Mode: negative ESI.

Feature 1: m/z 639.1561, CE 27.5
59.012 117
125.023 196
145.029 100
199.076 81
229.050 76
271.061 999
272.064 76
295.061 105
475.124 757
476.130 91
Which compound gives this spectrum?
Ion formula C28H31O17-; adduct and structure open.
Assigned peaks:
- 199.076 C13H11O2-
- 229.050 C13H9O4-
- 271.061 C15H11O5-
- 295.061 C17H11O5-
- 475.124 C23H23O11-

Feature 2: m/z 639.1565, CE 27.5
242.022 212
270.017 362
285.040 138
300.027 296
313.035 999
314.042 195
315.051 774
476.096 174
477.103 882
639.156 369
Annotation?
Likely formula C28H32O17 ([M-H]-, ion C28H31O17-). Class: Flavonoids.
Assigned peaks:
- 285.040 C15H9O6-
- 300.027 C15H8O7-•
- 313.035 C16H9O7-
- 315.051 C16H11O7-
- 476.096 C22H20O12-•
- 477.103 C22H21O12-
- 639.156 C28H31O17- (precursor)

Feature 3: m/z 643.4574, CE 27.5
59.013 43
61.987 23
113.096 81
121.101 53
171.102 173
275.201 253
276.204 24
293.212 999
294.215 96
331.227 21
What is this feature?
Ion formula C39H63O7-; adduct and structure open.
Assigned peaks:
- 275.201 C18H27O2-
- 293.212 C18H29O3-

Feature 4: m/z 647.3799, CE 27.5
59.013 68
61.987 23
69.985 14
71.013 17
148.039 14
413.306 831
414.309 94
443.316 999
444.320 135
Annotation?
Ion formula C36H55O10-; adduct and structure open.
Assigned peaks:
- 413.306 C27H41O3-
- 443.316 C28H43O4-

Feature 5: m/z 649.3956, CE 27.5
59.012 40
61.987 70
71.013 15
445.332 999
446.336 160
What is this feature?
Ion formula C36H57O10-; adduct and structure open.
Assigned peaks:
- 445.332 C28H45O4-

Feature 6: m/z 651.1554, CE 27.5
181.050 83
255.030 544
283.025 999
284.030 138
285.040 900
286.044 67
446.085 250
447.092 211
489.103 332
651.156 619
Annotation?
Likely formula C29H32O17 ([M-H]-, ion C29H31O17-). Class: Flavonoids.
Ranked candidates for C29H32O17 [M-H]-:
- CC(=O)OCC1OC(Oc2c(-c3ccc(O)cc3)oc3cc(OC4OC(CO)C(O)C(O)C4O)cc(O)c3c2=O)C(O)C(O)C1O, p=24%
- 2''-Acetylpaeonoside, CC(=O)OC1C(Oc2c(-c3ccc(O)cc3)oc3cc(OC4OC(CO)C(O)C(O)C4O)cc(O)c3c2=O)OC(CO)C(O)C1O, p=10%
- not listed, p=66%
Assigned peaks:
- 285.040 C15H9O6-
- 446.085 C21H18O11-•
- 489.103 C23H21O12-
- 651.156 C29H31O17- (precursor)

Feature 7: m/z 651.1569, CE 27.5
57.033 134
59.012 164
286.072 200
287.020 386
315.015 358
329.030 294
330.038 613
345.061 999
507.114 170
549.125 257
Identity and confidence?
Likely formula C29H32O17 ([M-H]-, ion C29H31O17-).
Ranked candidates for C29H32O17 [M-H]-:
- COc1cc(-c2oc3c(OC)c(O)cc(O)c3c(=O)c2OC2OC(COC(=O)CC(C)(O)CC(=O)O)C(O)C(O)C2O)ccc1O, p=21%
- COc1cc(-c2oc3cc(O)c(OC)c(O)c3c(=O)c2OC2OC(COC(=O)CC(C)(O)CC(=O)O)C(O)C(O)C2O)ccc1O (in silico), p=3%
- not listed, p=76%
Assigned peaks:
- 329.030 C16H9O8-
- 330.038 C16H10O8-•
- 345.061 C17H13O8-
- 507.114 C23H23O13-
- 549.125 C25H25O14-

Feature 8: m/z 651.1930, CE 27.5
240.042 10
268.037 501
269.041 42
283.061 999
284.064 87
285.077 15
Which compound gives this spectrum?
Ion formula C30H35O16-; adduct and structure open. Class: Flavonoids.
Ranked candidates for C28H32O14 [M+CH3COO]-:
- Acacetin-7-O-rutinoside, COc1ccc(-c2cc(=O)c3c(O)cc(OC4OC(COC5OC(C)C(O)C(O)C5O)C(O)C(O)C4O)cc3o2)cc1, p=20%
- not listed, p=80%
Assigned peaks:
- 268.037 C15H8O5-•
- 283.061 C16H11O5-

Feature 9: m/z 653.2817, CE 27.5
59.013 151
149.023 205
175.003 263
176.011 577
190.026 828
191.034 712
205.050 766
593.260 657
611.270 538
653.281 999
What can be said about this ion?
Level 4: C32H36F3N8O4-.
Assigned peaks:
- 593.260 C30H32F3N8O2- (C2H4O2 lost)
- 611.270 C30H34F3N8O3- (C2H2O lost)
- 653.281 C32H36F3N8O4- (precursor)

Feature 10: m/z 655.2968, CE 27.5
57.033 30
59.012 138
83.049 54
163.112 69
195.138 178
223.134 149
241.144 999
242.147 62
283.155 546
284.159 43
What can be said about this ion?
Ion formula C32H47O14-; adduct and structure open.
Assigned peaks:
- 223.134 C13H19O3-
- 241.144 C13H21O4-
- 283.155 C15H23O5-

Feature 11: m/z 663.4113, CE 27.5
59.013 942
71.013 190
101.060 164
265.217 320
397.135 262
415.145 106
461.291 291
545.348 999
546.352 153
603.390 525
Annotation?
Ion formula C37H59O10-; adduct and structure open.
Assigned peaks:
- 265.217 C17H29O2-
- 461.291 C27H41O6-
- 545.348 C32H49O7-
- 603.390 C35H55O8- (C2H4O2 lost)

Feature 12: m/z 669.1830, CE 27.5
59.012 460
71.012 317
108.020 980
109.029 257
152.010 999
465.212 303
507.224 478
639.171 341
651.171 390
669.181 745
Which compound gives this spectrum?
Level 4: C25H28F3N10O7S-.
Assigned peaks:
- 108.020 C4H2N3O-
- 639.171 C24H26F3N10O6S- (CH2O lost)
- 651.171 C25H26F3N10O6S- (H2O lost)
- 669.181 C25H28F3N10O7S- (precursor)

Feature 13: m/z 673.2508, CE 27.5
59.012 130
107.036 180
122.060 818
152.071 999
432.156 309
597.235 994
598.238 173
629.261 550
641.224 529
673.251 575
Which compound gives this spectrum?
Likely formula C35H38N4O10 ([M-H]-, ion C35H37N4O10-). Class: Tetrapyrroles and derivatives.
Assigned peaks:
- 107.036 C4H3N4-
- 122.060 C5H6N4-•
- 152.071 C6H8N4O-•
- 432.156 C21H24N2O8-•
- 597.235 C33H33N4O7- (C2H4O3 lost)
- 629.261 C34H37N4O8- (CO2 lost)
- 641.224 C34H33N4O9- (CH4O lost)
- 673.251 C35H37N4O10- (precursor)

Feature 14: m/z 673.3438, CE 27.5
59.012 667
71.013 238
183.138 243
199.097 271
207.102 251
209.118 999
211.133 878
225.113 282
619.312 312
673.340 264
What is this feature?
Level 4: C36H44F2N8O3 | [M-H]-.
Assigned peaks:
- 619.312 C36H37F2N8- (3 H2O lost)
- 673.340 C36H43F2N8O3- (precursor)

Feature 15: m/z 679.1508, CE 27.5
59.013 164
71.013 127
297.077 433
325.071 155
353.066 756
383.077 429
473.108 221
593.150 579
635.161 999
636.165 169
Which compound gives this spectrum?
Likely formula C30H32O18 ([M-H]-, ion C30H31O18-).
Assigned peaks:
- 297.077 C17H13O5-
- 325.071 C18H13O6-
- 353.066 C19H13O7-
- 383.077 C20H15O8-
- 593.150 C27H29O15- (C3H2O3 lost)
- 635.161 C29H31O16- (CO2 lost)

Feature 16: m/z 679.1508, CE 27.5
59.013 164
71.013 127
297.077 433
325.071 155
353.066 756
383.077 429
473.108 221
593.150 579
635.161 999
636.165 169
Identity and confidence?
Likely formula C30H32O18 ([M-H]-, ion C30H31O18-).
Assigned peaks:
- 297.077 C17H13O5-
- 325.071 C18H13O6-
- 353.066 C19H13O7-
- 383.077 C20H15O8-
- 593.150 C27H29O15- (C3H2O3 lost)
- 635.161 C29H31O16- (CO2 lost)

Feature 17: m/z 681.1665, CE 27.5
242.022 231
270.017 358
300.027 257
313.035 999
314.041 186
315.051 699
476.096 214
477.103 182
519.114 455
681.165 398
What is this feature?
Likely formula C30H34O18 ([M-H]-, ion C30H33O18-). Class: Flavonoids.
Assigned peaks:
- 300.027 C15H8O7-•
- 313.035 C16H9O7-
- 315.051 C16H11O7-
- 476.096 C22H20O12-•
- 519.114 C24H23O13-
- 681.165 C30H33O18- (precursor)

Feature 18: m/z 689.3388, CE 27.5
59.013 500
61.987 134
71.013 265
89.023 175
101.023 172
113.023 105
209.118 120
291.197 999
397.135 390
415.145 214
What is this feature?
Ion formula C33H53O15-; adduct and structure open. Class: Fatty Acyls.
Assigned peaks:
- 209.118 C12H17O3-
- 291.197 C18H27O3-
- 397.135 C15H25O12-
- 415.145 C15H27O13-

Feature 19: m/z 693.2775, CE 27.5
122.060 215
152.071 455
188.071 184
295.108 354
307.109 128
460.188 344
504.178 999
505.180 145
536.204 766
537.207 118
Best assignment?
Likely formula C35H42N4O11 ([M-H]-, ion C35H41N4O11-). Class: Tetrapyrroles and derivatives.
Ranked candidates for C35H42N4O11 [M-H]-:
- COC(=O)C1C(=O)c2c([nH]c(Cc3[nH]c(C=O)c(C)c3CCO)c2C)C1c1[nH]c(C(O)C2NC(=O)C(C(O)CO)=C2C)c(C)c1CCC(=O)O (in silico), p=11%
- not listed, p=89%
Assigned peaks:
- 122.060 C5H6N4-•
- 152.071 C6H8N4O-•
- 188.071 C9H8N4O-•
- 295.108 C17H15N2O3-
- 307.109 C18H15N2O3-
- 460.188 C26H26N3O5-
- 504.178 C27H26N3O7-
- 536.204 C28H30N3O8-

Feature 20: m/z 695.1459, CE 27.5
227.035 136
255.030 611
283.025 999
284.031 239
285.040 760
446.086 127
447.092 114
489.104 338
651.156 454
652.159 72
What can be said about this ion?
Likely formula C30H32O19 ([M-H]-, ion C30H31O19-). Class: Flavonoids.
Ranked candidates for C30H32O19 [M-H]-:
- Kaempferol 3-(6''-malonylglucoside)-7-glucoside, O=C(O)CC(=O)OCC1OC(Oc2c(-c3ccc(O)cc3)oc3cc(OC4OC(CO)C(O)C(O)C4O)cc(O)c3c2=O)C(O)C(O)C1O, p=30%
- O=C(O)CC(=O)OCC1OC(Oc2cc(O)c3c(=O)c(OC4OC(CO)C(O)C(O)C4O)c(-c4ccc(O)cc4)oc3c2)C(O)C(O)C1O (in silico), p=4%
- not listed, p=66%
Assigned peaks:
- 227.035 C13H7O4-
- 285.040 C15H9O6-
- 446.086 C21H18O11-•
- 489.104 C23H21O12-
- 651.156 C29H31O17- (CO2 lost)

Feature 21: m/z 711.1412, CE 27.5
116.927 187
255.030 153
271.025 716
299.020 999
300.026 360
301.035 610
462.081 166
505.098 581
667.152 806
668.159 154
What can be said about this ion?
[M-H]- of C30H32O20: quercetin 3-O-(6''-malonyl-glucoside) 7-O-glucoside, O=C(O)CC(=O)OCC1OC(Oc2c(-c3ccc(O)c(O)c3)oc3cc(OC4OC(CO)C(O)C(O)C4O)cc(O)c3c2=O)C(O)C(O)C1O, or an isomer much like it. Class: Flavonoids.
Ranked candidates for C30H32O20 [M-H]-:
- quercetin 3-O-(6''-malonyl-glucoside) 7-O-glucoside, O=C(O)CC(=O)OCC1OC(Oc2c(-c3ccc(O)c(O)c3)oc3cc(OC4OC(CO)C(O)C(O)C4O)cc(O)c3c2=O)C(O)C(O)C1O, p=16%
- O=C(O)CC(=O)OCC1OC(Oc2c(-c3ccc(OC4OC(CO)C(O)C(O)C4O)c(O)c3)oc3cc(O)cc(O)c3c2=O)C(O)C(O)C1O, p=8%
- not listed, p=76%
Assigned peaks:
- 301.035 C15H9O7-
- 462.081 C21H18O12-•
- 505.098 C23H21O13-
- 667.152 C29H31O18- (CO2 lost)

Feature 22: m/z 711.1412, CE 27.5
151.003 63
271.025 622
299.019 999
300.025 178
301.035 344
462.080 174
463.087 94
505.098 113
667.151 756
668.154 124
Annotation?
[M-H]- of C30H32O20: quercetin 3-O-(6''-malonyl-glucoside) 7-O-glucoside, O=C(O)CC(=O)OCC1OC(Oc2c(-c3ccc(O)c(O)c3)oc3cc(OC4OC(CO)C(O)C(O)C4O)cc(O)c3c2=O)C(O)C(O)C1O, or an isomer much like it. Class: Flavonoids.
Ranked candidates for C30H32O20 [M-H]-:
- quercetin 3-O-(6''-malonyl-glucoside) 7-O-glucoside, O=C(O)CC(=O)OCC1OC(Oc2c(-c3ccc(O)c(O)c3)oc3cc(OC4OC(CO)C(O)C(O)C4O)cc(O)c3c2=O)C(O)C(O)C1O, p=16%
- O=C(O)CC(=O)OCC1OC(Oc2c(-c3ccc(OC4OC(CO)C(O)C(O)C4O)c(O)c3)oc3cc(O)cc(O)c3c2=O)C(O)C(O)C1O, p=8%
- not listed, p=76%
Assigned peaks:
- 301.035 C15H9O7-
- 462.080 C21H18O12-•
- 505.098 C23H21O13-
- 667.151 C29H31O18- (CO2 lost)

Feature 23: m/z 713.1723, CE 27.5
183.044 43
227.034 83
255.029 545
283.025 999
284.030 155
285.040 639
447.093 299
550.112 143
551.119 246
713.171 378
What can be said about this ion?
Likely formula C34H34O17 ([M-H]-, ion C34H33O17-). Class: Flavonoids.
Ranked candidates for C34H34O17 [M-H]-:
- O=C(OCC1OC(Oc2cc(O)c3c(=O)c(OC4OC(CO)C(O)C(O)C4O)c(-c4ccc(O)cc4)oc3c2)C(O)C(O)C1O)c1ccccc1 (in silico), p=9%
- O=C(OCC1OC(Oc2c(-c3ccc(O)cc3)oc3cc(OC4OC(CO)C(O)C(O)C4O)cc(O)c3c2=O)C(O)C(O)C1O)c1ccccc1 (in silico), p=8%
- O=C(OC1C(CO)OC(Oc2c(-c3ccc(O)cc3)oc3cc(OC4OC(CO)C(O)C(O)C4O)cc(O)c3c2=O)C(O)C1O)c1ccccc1, p=5%
- not listed, p=78%
Assigned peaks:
- 227.034 C13H7O4-
- 285.040 C15H9O6-
- 447.093 C21H19O11-
- 550.112 C28H22O12-•
- 551.119 C28H23O12-
- 713.171 C34H33O17- (precursor)

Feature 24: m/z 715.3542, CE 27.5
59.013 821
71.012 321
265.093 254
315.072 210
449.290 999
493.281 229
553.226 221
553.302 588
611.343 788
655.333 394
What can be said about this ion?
Ion formula C35H55O15-; adduct and structure open.
Assigned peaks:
- 265.093 C10H17O8-
- 315.072 C13H15O9-
- 449.290 C26H41O6-
- 493.281 C27H41O8-
- 553.302 C29H45O10-
- 611.343 C32H51O11-
- 655.333 C33H51O13- (C2H4O2 lost)

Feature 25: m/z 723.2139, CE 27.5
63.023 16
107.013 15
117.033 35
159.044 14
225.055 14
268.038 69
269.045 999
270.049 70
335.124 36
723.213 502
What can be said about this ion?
[M-H]- of C33H40O18: Ligustroflavone, CC1OC(OCC2OC(Oc3cc(O)c4c(=O)cc(-c5ccc(O)cc5)oc4c3)C(OC3OC(C)C(O)C(O)C3O)C(O)C2O)C(O)C(O)C1O, or an isomer much like it. Class: Flavonoids.
Ranked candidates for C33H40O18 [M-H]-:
- Ligustroflavone, CC1OC(OCC2OC(Oc3cc(O)c4c(=O)cc(-c5ccc(O)cc5)oc4c3)C(OC3OC(C)C(O)C(O)C3O)C(O)C2O)C(O)C(O)C1O, p=12%
- not listed, p=88%
Assigned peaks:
- 269.045 C15H9O5-
- 723.213 C33H39O18- (precursor)

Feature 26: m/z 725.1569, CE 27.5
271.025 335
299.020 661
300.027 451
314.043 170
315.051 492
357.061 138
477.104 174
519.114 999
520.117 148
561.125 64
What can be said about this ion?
Likely formula C31H34O20 ([M-H]-, ion C31H33O20-). Class: Flavonoids.
Assigned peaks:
- 314.043 C16H10O7-•
- 315.051 C16H11O7-
- 357.061 C18H13O8-
- 477.104 C22H21O12-
- 519.114 C24H23O13-
- 561.125 C26H25O14-

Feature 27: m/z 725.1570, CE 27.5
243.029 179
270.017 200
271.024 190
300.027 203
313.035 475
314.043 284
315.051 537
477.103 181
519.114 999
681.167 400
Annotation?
Likely formula C31H34O20 ([M-H]-, ion C31H33O20-). Class: Flavonoids.
Assigned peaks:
- 243.029 C13H7O5-
- 300.027 C15H8O7-•
- 313.035 C16H9O7-
- 315.051 C16H11O7-
- 519.114 C24H23O13-
- 681.167 C30H33O18- (CO2 lost)

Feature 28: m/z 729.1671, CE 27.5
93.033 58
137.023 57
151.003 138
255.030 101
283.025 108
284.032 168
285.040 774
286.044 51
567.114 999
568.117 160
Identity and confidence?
Likely formula C34H34O18 ([M-H]-, ion C34H33O18-). Class: Flavonoids.
Ranked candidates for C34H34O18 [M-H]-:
- O=C(OCC1OC(Oc2c(-c3ccc(O)cc3)oc3cc(OC4OC(CO)C(O)C(O)C4O)cc(O)c3c2=O)C(O)C(O)C1O)c1ccc(O)cc1, p=11%
- O=C(OCC1OC(OC2C(Oc3cc4c(O)cc(=O)cc-4oc3-c3ccc(O)c(O)c3)OC(CO)C(O)C2O)C(O)C(O)C1O)c1ccc(O)cc1, p=9%
- O=C(OCC1OC(Oc2cc(O)c3c(=O)cc(-c4ccc(OC5OC(CO)C(O)C(O)C5O)c(O)c4)oc3c2)C(O)C(O)C1O)c1ccc(O)cc1 (in silico), p=5%
- O=C(OC1C(CO)OC(Oc2c(-c3ccc(O)cc3)oc3cc(OC4OC(CO)C(O)C(O)C4O)cc(O)c3c2=O)C(O)C1O)c1ccc(O)cc1, p=3%
- not listed, p=72%
Assigned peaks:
- 284.032 C15H8O6-•
- 285.040 C15H9O6-
- 567.114 C28H23O13-

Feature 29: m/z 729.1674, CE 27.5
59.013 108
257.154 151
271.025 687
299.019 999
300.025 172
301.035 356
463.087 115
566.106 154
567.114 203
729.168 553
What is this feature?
Likely formula C34H34O18 ([M-H]-, ion C34H33O18-). Class: Flavonoids.
Ranked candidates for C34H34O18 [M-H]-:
- O=C(OCC1OC(Oc2cc(O)c3c(=O)c(OC4OC(CO)C(O)C(O)C4O)c(-c4ccc(O)c(O)c4)oc3c2)C(O)C(O)C1O)c1ccccc1 (in silico), p=11%
- O=C(OC1C(Oc2c(-c3ccc(O)c(O)c3)oc3cc(OC4OC(CO)C(O)C(O)C4O)cc(O)c3c2=O)OC(CO)C(O)C1O)c1ccccc1 (in silico), p=5%
- not listed, p=84%
Assigned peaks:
- 257.154 C17H21O2-
- 301.035 C15H9O7-
- 463.087 C21H19O12-
- 566.106 C28H22O13-•
- 567.114 C28H23O13-
- 729.168 C34H33O18- (precursor)

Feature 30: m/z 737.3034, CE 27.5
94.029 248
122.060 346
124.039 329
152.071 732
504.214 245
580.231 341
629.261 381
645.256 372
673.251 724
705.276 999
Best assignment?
Precursor ion composition C30H42FN10O11-; no structure assigned.
Assigned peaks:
- 122.060 C5H6N4-•
- 124.039 C4H4N4O-•
- 673.251 C28H34FN10O9- (C2H8O2 lost)
- 705.276 C29H38FN10O10- (CH4O lost)

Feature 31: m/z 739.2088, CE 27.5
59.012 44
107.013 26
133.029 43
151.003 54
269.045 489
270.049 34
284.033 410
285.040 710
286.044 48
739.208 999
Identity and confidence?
Likely formula C33H40O19 ([M-H]-, ion C33H39O19-). Class: Flavonoids.
Assigned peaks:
- 269.045 C15H9O5-
- 284.033 C15H8O6-•
- 285.040 C15H9O6-
- 739.208 C33H39O19- (precursor)

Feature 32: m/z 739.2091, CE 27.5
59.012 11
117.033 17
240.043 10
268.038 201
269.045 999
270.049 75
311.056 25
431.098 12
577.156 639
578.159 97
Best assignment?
Likely formula C33H40O19 ([M-H]-, ion C33H39O19-). Class: Flavonoids.
Assigned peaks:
- 268.038 C15H8O5-•
- 269.045 C15H9O5-
- 577.156 C27H29O14-

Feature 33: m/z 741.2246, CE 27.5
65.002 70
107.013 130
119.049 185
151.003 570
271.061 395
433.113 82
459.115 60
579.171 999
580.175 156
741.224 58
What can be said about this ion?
Likely formula C33H42O19 ([M-H]-, ion C33H41O19-). Class: Flavonoids.
Ranked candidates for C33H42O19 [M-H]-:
- CC1OC(OC2C(Oc3cc(O)c4c(c3)OC(c3ccc(OC5OC(CO)C(O)C(O)C5O)cc3)CC4=O)OC(CO)C(O)C2O)C(O)C(O)C1O, p=22%
- CC1OC(OCC2OC(Oc3cc(O)c4c(c3)OC(c3ccc(OC5OC(CO)C(O)C(O)C5O)cc3)CC4=O)C(O)C(O)C2O)C(O)C(O)C1O, p=6%
- CC1OC(OCC2OC(Oc3ccc(C4CC(=O)c5c(O)cc(OC6OC(CO)C(O)C(O)C6O)cc5O4)cc3)C(O)C(O)C2O)C(O)C(O)C1O, p=4%
- not listed, p=68%
Assigned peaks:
- 271.061 C15H11O5-
- 459.115 C19H23O13-
- 579.171 C27H31O14-
- 741.224 C33H41O19- (precursor)

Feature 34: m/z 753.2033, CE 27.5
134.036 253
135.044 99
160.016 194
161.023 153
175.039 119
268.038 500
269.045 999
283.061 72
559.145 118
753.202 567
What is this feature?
Likely formula C37H38O17 ([M-H]-, ion C37H37O17-).
Assigned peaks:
- 268.038 C15H8O5-•
- 269.045 C15H9O5-
- 283.061 C16H11O5-
- 559.145 C27H27O13-
- 753.202 C37H37O17- (precursor)

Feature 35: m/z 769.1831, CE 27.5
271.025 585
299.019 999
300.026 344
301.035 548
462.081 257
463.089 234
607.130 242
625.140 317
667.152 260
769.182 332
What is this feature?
Likely formula C33H38O21 ([M-H]-, ion C33H37O21-).
Assigned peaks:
- 301.035 C15H9O7-
- 462.081 C21H18O12-•
- 463.089 C21H19O12-
- 607.130 C27H27O16-
- 625.140 C27H29O17-
- 667.152 C29H31O18-
- 769.182 C33H37O21- (precursor)

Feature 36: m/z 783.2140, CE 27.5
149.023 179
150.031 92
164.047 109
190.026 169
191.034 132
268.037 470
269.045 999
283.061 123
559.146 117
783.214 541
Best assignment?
Likely formula C38H40O18 ([M-H]-, ion C38H39O18-). Class: Flavonoids.
Assigned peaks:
- 268.037 C15H8O5-•
- 269.045 C15H9O5-
- 283.061 C16H11O5-
- 559.146 C27H27O13-
- 783.214 C38H39O18- (precursor)

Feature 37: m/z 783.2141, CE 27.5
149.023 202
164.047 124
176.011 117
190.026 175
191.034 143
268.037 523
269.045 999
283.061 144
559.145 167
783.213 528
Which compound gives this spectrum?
Likely formula C38H40O18 ([M-H]-, ion C38H39O18-). Class: Flavonoids.
Assigned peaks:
- 268.037 C15H8O5-•
- 269.045 C15H9O5-
- 283.061 C16H11O5-
- 559.145 C27H27O13-
- 783.213 C38H39O18- (precursor)

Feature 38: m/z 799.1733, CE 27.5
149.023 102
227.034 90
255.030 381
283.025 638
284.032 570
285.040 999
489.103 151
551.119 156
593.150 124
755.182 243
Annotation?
Likely formula C37H36O20 ([M-H]-, ion C37H35O20-). Class: Flavonoids.
Ranked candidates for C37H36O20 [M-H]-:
- O=C(O)CC(=O)OCC1OC(Oc2c(-c3ccc(O)cc3)oc3cc(OC4OC(COC(=O)c5ccccc5)C(O)C(O)C4O)cc(O)c3c2=O)C(O)C(O)C1O (in silico), p=13%
- O=C(O)CC(=O)OCC1OC(Oc2cc(O)c3c(=O)c(OC4OC(COC(=O)c5ccccc5)C(O)C(O)C4O)c(-c4ccc(O)cc4)oc3c2)C(O)C(O)C1O (in silico), p=4%
- not listed, p=83%
Assigned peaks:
- 227.034 C13H7O4-
- 284.032 C15H8O6-•
- 285.040 C15H9O6-
- 489.103 C23H21O12-
- 551.119 C28H23O12-

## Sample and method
Study organism: Citrus trifoliata
Acquired on: Q Exactive
Study: Reference metabolome of Citrus trifoliata, several tissues, redundant spectra removed
